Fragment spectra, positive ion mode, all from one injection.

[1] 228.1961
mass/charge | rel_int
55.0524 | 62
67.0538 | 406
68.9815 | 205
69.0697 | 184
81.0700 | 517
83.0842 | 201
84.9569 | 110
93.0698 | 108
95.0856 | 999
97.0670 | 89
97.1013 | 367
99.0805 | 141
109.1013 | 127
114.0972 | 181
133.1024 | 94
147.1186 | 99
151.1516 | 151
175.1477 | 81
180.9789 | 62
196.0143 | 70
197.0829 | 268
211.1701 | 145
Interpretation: The ion is C13H26NO2+. Confidence 1.00. Retention 889 s.
Assigned peaks: 67.0538 C5H7+ | 69.0697 C5H9+ | 81.0700 C6H9+ | 93.0698 C7H9+ | 95.0856 C7H11+ | 97.1013 C7H13+ | 99.0805 C6H11O+ | 109.1013 C8H13+ | 133.1024 C10H13+ (C3H13NO2 lost) | 175.1477 C13H19+ (2 H2O + NH3 lost) | 211.1701 C13H23O2+ (NH3 lost)

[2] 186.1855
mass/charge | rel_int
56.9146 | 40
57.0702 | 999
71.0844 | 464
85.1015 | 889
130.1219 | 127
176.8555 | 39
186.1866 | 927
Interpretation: The ion is C11H24NO+. Confidence 1.00. Retention 933 s.
Assigned peaks: 57.0702 C4H9+ | 85.1015 C6H13+ | 186.1866 C11H24NO+ precursor

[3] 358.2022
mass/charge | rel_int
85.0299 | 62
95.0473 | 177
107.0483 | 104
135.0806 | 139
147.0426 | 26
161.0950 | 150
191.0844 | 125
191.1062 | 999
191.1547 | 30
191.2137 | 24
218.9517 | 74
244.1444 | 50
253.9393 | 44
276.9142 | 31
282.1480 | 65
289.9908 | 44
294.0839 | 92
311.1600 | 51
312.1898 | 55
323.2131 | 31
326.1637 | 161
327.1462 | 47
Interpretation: The ion is C21H28NO4+. Class: Benzene and substituted derivatives. Confidence 0.99. Retention 889 s.
Assigned peaks: 135.0806 C9H11O+ | 191.1062 C12H15O2+ | 282.1480 C18H20NO2+ (C3H8O2 lost)

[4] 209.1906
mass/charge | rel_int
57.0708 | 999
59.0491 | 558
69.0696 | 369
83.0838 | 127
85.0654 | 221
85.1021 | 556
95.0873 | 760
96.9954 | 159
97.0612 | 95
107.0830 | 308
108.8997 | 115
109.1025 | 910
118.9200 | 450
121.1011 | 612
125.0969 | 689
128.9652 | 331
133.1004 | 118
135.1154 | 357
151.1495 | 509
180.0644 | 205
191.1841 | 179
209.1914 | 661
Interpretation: The ion is C14H25O+. Confidence 1.00. Retention 884 s.
Assigned peaks: 57.0708 C4H9+ | 59.0491 C3H7O+ | 69.0696 C5H9+ | 85.0654 C5H9O+ | 85.1021 C6H13+ | 109.1025 C8H13+ | 121.1011 C9H13+ (C5H12O lost) | 125.0969 C8H13O+ (C6H12 lost) | 151.1495 C11H19+ (C3H6O lost) | 209.1914 C14H25O+ precursor

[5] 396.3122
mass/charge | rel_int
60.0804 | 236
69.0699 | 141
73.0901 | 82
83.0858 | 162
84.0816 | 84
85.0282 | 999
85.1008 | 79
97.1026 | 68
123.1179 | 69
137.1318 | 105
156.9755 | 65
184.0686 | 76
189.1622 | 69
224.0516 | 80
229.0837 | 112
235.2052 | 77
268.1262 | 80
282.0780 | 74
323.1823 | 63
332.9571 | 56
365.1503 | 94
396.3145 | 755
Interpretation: The ion is C23H42NO4+. Class: Fatty Acyls. Confidence 0.99. Retention 906 s.
Assigned peaks: 60.0804 C3H10N+ | 69.0699 C5H9+ | 83.0858 C6H11+ | 84.0816 C5H10N+ | 85.0282 C4H5O2+ | 85.1008 C6H13+ | 123.1179 C9H15+ | 235.2052 C16H27O+ | 396.3145 C23H42NO4+ precursor

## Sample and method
Organism: Mus musculus
Mass spectrometer: 6545 Q-TOF LC/MS
Health: healthy
Material: bronchoalveolar lavage fluid
Extract: chloroform-methanol-water (1:3:1)
Latitude and longitude as deposited: 40.00 N, 83.02 W
Treatment: untreated
Title: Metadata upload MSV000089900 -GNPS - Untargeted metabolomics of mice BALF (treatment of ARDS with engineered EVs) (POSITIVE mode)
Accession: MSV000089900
